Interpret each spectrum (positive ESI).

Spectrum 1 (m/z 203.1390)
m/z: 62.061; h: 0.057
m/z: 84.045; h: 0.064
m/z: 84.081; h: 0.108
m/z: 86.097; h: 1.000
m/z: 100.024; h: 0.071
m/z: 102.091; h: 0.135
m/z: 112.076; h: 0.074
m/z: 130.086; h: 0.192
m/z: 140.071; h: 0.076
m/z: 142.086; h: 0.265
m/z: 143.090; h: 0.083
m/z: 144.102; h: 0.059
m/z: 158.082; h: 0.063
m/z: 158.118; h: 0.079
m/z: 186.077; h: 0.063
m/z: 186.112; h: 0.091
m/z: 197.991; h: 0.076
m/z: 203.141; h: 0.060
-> Ion formula C9H19N2O3+; adduct and structure open. Retention 0.4 min.
Assigned peaks: 203.141 = C9H19N2O3+ (precursor); 186.112 = C9H16NO3+ loss of NH3; 158.118 = C8H16NO2+ loss of CH3NO; 158.082 = C7H12NO3+ loss of C2H7N; 144.102 = C7H14NO2+ loss of C2H5NO; 142.086 = C7H12NO2+ loss of C2H7NO; 140.071 = C7H10NO2+ loss of C2H9NO; 130.086 = C6H12NO2+ loss of C3H7NO; 112.076 = C6H10NO+ loss of C3H9NO2; 102.091 = C5H12NO+; 86.097 = C5H12N+; 84.081 = C5H10N+; 84.045 = C4H6NO+; 62.061 = C2H8NO+

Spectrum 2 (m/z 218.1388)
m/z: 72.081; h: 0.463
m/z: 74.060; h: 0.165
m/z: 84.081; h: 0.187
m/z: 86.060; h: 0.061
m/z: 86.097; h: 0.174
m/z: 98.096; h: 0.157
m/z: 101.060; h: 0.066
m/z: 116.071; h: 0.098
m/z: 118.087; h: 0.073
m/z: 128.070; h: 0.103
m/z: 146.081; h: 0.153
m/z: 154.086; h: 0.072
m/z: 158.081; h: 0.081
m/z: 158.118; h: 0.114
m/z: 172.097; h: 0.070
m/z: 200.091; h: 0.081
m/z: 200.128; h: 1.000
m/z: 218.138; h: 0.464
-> Ion formula C10H20NO4+; adduct and structure open. Retention 0.4 min.
Assigned peaks: 218.138 = C10H20NO4+ (precursor); 200.128 = C10H18NO3+ loss of H2O; 172.097 = C8H14NO3+ loss of C2H6O; 158.118 = C8H16NO2+ loss of C2H4O2; 158.081 = C7H12NO3+ loss of C3H8O; 154.086 = C8H12NO2+ loss of C2H8O2; 146.081 = C6H12NO3+ loss of C4H8O; 128.070 = C6H10NO2+ loss of C4H10O2; 118.087 = C5H12NO2+; 116.071 = C5H10NO2+; 101.060 = C5H9O2+; 98.096 = C6H12N+; 86.097 = C5H12N+; 86.060 = C4H8NO+; 84.081 = C5H10N+; 74.060 = C3H8NO+; 72.081 = C4H10N+

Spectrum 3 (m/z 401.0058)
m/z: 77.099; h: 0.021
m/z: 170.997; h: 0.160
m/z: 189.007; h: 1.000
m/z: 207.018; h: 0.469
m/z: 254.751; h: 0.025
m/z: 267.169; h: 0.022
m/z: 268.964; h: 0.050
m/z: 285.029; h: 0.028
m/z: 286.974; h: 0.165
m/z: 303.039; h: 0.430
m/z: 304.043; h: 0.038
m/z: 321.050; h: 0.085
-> No annotation. Retention 0.5 min.

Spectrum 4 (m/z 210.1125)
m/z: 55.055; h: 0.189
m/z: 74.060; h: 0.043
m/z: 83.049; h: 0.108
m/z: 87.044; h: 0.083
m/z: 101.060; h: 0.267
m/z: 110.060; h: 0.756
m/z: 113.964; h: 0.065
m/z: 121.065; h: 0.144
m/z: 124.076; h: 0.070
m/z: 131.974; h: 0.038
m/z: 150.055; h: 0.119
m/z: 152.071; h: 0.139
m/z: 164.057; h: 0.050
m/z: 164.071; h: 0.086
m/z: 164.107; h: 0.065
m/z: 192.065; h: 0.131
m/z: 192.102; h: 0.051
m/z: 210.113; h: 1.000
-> Ion formula C11H16NO3+; adduct and structure open. Retention 0.5 min.
Possible structures for C11H15NO3 [M+H]+ (probability): 6% 5-(4-methyl-2-oxo-1-pyridinyl)pentanoic acid, Cc1ccn(CCCCC(=O)O)c(=O)c1; 4% 5-(3-methyl-2-oxo-1-pyridinyl)pentanoic acid, Cc1cccn(CCCCC(=O)O)c1=O; 90% other
Assigned peaks: 210.113 = C11H16NO3+ (precursor); 192.102 = C11H14NO2+ loss of H2O; 164.107 = C10H14NO+ loss of CH2O2; 164.071 = C9H10NO2+ loss of C2H6O; 152.071 = C8H10NO2+ loss of C3H6O; 150.055 = C8H8NO2+ loss of C3H8O; 124.076 = C7H10NO+ loss of C4H6O2; 121.065 = C8H9O+ loss of C3H7NO2; 110.060 = C6H8NO+; 101.060 = C5H9O2+; 87.044 = C4H7O2+; 83.049 = C5H7O+; 74.060 = C3H8NO+; 55.055 = C4H7+

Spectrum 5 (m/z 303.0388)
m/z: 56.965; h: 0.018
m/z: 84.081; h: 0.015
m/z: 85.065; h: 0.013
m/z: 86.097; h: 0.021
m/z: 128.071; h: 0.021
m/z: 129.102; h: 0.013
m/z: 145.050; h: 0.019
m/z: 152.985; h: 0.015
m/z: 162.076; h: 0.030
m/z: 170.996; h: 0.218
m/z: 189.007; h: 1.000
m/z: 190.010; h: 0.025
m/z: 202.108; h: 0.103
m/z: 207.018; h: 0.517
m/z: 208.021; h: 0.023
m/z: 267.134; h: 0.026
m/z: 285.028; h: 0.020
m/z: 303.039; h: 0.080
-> Unknown. Retention 0.5 min.

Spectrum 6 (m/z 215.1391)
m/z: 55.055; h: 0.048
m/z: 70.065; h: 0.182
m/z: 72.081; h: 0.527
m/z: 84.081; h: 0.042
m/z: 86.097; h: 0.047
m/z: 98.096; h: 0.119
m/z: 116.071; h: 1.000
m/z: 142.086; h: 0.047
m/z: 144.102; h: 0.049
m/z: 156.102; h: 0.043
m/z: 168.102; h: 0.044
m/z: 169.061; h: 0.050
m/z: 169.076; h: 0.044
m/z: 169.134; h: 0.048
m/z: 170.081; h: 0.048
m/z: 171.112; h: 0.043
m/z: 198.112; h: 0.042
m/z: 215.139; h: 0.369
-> Formula C10H18N2O3, ion [M+H]+. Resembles Valylproline (CC(C)C(N)C(=O)N1CCCC1C(=O)O) but not peak for peak; possibly an isomer. Retention 0.4 min.
Assigned peaks: 215.139 = C10H19N2O3+ (precursor); 170.081 = C8H12NO3+ loss of C2H7N; 116.071 = C5H10NO2+ loss of C5H9NO; 86.097 = C5H12N+; 84.081 = C5H10N+; 72.081 = C4H10N+; 70.065 = C4H8N+; 55.055 = C4H7+

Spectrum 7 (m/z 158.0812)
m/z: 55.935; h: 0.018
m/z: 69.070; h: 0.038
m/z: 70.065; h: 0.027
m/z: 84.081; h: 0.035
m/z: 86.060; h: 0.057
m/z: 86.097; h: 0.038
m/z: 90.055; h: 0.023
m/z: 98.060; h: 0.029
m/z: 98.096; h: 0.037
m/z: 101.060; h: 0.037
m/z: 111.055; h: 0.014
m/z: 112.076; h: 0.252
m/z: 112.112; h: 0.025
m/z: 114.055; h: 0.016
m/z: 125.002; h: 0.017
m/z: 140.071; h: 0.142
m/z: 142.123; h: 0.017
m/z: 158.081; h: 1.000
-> C7H12NO3+; most likely C7H11NO3 as [M+H]+. No structure assigned. Retention 0.4 min.
Assigned peaks: 158.081 = C7H12NO3+ (precursor); 140.071 = C7H10NO2+ loss of H2O; 114.055 = C5H8NO2+ loss of C2H4O; 112.076 = C6H10NO+ loss of CH2O2; 101.060 = C5H9O2+ loss of C2H3NO; 98.060 = C5H8NO+ loss of C2H4O2; 90.055 = C3H8NO2+ loss of C4H4O; 86.097 = C5H12N+ loss of C2O3; 86.060 = C4H8NO+ loss of C3H4O2; 84.081 = C5H10N+ loss of C2H2O3; 70.065 = C4H8N+ loss of C3H4O3; 69.070 = C5H9+ loss of C2H3NO3

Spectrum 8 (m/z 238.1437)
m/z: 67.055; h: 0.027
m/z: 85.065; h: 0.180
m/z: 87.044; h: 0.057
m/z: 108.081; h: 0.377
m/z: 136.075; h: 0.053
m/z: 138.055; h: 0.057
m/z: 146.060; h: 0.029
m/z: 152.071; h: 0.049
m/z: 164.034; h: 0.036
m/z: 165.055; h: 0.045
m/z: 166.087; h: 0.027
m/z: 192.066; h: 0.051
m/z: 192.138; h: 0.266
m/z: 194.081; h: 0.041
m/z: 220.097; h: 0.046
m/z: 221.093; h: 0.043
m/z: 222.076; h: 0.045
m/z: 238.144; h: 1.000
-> C13H20NO3+; most likely C13H19NO3 as [M+H]+. No structure assigned. Retention 0.4 min.
Assigned peaks: 238.144 = C13H20NO3+ (precursor); 194.081 = C10H12NO3+ loss of C3H8; 192.138 = C12H18NO+ loss of CH2O2; 166.087 = C9H12NO2+ loss of C4H8O; 165.055 = C9H9O3+ loss of C4H11N; 152.071 = C8H10NO2+ loss of C5H10O; 138.055 = C7H8NO2+; 136.075 = C8H10NO+; 108.081 = C7H10N+; 87.044 = C4H7O2+; 85.065 = C5H9O+; 67.055 = C5H7+

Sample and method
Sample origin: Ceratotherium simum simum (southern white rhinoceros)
Acquired on: Q Exactive
Extract: methanol-water (1:1)
Setting: zoo
Method: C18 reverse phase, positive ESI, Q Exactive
Health: healthy
Material: feces
Sex: female
Latitude and longitude as deposited: 32.88 N, 117.23 W
Project: SD Zoo - Rhino fecal samples 2019
